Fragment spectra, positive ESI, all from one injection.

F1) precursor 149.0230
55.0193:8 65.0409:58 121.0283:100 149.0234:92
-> Composition C8H5O3+; not identified further. Confidence 1.00. Retention 1.1 min.
Peak formulas, by exact mass: 121.0283 C7H5O2+; 149.0234 C8H5O3+ precursor

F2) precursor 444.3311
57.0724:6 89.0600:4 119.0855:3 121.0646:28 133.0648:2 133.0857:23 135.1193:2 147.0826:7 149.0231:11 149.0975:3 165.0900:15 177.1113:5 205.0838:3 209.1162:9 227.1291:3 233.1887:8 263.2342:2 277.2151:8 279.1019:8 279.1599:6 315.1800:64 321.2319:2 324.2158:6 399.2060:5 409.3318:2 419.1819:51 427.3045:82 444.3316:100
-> Composition C24H46NO6+; not identified further. Confidence 0.92. Retention 1.2 min.
Peak formulas, by exact mass: 119.0855 C9H11+; 121.0646 C8H9O+; 149.0231 C8H5O3+; 165.0900 C10H13O2+; 209.1162 C12H17O3+; 233.1887 C16H25O+; 315.1800 C16H27O6+; 427.3045 C24H43O6+; 444.3316 C24H46NO6+ precursor

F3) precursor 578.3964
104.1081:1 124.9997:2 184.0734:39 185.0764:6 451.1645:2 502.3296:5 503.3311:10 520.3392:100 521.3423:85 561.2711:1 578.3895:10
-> No confident match or formula. Retention 1.4 min.

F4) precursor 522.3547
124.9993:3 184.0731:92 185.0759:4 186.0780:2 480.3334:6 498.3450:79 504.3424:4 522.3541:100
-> Composition C26H53NO7P+; not identified further. Likely class: Glycerophospholipids. Confidence 0.99. Retention 1.6 min.
Peak formulas, by exact mass: 184.0731 C5H15NO4P+; 504.3424 C26H51NO6P+; 522.3541 C26H53NO7P+ precursor

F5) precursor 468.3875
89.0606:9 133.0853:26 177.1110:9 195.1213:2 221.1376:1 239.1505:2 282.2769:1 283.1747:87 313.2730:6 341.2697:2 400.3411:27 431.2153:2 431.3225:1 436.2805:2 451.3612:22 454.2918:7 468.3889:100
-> Composition C24H54NO7+; not identified further. Likely class: Organooxygen compounds. Confidence 1.00. Retention 1.7 min.
Peak formulas, by exact mass: 283.1747 C12H27O7+; 400.3411 C23H46NO4+; 451.3612 C24H51O7+; 468.3889 C24H54NO7+ precursor

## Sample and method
Sample origin: Homo sapiens
Study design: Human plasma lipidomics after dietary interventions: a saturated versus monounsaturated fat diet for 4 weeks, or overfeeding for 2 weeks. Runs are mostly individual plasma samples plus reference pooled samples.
Material: plasma
Project: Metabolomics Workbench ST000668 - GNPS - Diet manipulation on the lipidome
Keywords: Metabolomics Workbench, ST000668, MS analysis
Accession: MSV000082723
